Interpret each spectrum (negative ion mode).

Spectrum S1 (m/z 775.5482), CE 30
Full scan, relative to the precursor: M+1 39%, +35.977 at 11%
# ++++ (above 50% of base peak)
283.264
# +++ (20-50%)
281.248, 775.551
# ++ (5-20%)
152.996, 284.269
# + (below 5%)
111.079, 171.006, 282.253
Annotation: Level 3: PG 18:0_18:1 | C42H81O10P | [M-H]-. RT 797 s.
Assigned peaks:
775.551 = C42H80O10P- precursor
283.264 = C18H35O2-
281.248 = C18H33O2-
171.006 = C3H8O6P-
152.996 = C3H6O5P-

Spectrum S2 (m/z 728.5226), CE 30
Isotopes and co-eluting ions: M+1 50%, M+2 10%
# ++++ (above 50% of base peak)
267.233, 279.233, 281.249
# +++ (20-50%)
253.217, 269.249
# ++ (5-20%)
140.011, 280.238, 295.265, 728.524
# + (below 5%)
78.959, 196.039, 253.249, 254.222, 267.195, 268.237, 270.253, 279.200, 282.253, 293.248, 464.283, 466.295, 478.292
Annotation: Fragments are those of a phosphatidylethanolamine. Mass fits PE 35:2, C40H76NO8P, as [M-H]-. RT 797 s.
Assigned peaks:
728.524 = C40H75NO8P- precursor
466.295 = C22H45NO7P-
295.265 = C19H35O2-
281.249 = C18H33O2-
279.233 = C18H31O2-
269.249 = C17H33O2-
267.233 = C17H31O2-
253.217 = C16H29O2-
140.011 = C2H7NO4P-

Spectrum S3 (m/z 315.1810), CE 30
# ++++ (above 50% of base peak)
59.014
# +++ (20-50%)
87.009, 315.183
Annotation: The ion is C16H27O6-. Estimated probability 0.99. RT 796 s.
Assigned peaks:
315.183 = C16H27O6- precursor
87.009 = C3H3O3-
59.014 = C2H3O2-

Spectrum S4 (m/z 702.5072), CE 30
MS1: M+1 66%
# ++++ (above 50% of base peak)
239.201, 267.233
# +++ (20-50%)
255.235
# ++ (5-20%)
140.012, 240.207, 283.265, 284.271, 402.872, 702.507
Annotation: [M-H]- of PE 15:1_18:0, C38H74NO8P (rule-based lipid annotation). RT 796 s.
Assigned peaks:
702.507 = C38H73NO8P- precursor
267.233 = C17H31O2-
239.201 = C15H27O2-
140.012 = C2H7NO4P-

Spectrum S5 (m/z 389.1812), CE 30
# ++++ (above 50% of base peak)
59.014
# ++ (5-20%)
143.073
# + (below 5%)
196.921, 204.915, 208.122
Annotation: The ion is C18H29O9-. Estimated probability 0.90. RT 795 s.
Assigned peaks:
59.014 = C2H3O2-

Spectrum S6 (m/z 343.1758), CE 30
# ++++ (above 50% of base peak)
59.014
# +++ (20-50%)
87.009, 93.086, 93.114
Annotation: The ion is C17H27O7-. Estimated probability 0.97. RT 796 s.
Assigned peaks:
87.009 = C3H3O3-
59.014 = C2H3O2-

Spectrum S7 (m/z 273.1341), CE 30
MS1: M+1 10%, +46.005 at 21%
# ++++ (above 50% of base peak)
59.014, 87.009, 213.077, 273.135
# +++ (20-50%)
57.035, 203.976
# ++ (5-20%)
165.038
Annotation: The ion is C13H21O6-. Estimated probability 1.00. RT 797 s.
Assigned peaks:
273.135 = C13H21O6- precursor
213.077 = C10H13O5- (C3H8O lost)
87.009 = C3H3O3- (C10H18O3 lost)
59.014 = C2H3O2-
57.035 = C3H5O-

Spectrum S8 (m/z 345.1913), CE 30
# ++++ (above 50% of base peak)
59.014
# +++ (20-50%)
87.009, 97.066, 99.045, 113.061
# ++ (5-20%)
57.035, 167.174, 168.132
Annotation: The ion is C17H29O7-. Estimated probability 0.98. RT 796 s.
Assigned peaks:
113.061 = C6H9O2-
99.045 = C5H7O2-
97.066 = C6H9O-
87.009 = C3H3O3-
59.014 = C2H3O2-
57.035 = C3H5O-

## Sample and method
Sample origin: Caenorhabditis elegans
MS platform: Thermo Orbitrap ID-X Tribrid
Material: whole worms (day 1 adults)
Medium: NGM plates with OP50, 51 mM NaCl
Time: day 1 adult
Genotype: osm-8(dr170) mutant
Method: negative mode lipidomics, C18
Sample: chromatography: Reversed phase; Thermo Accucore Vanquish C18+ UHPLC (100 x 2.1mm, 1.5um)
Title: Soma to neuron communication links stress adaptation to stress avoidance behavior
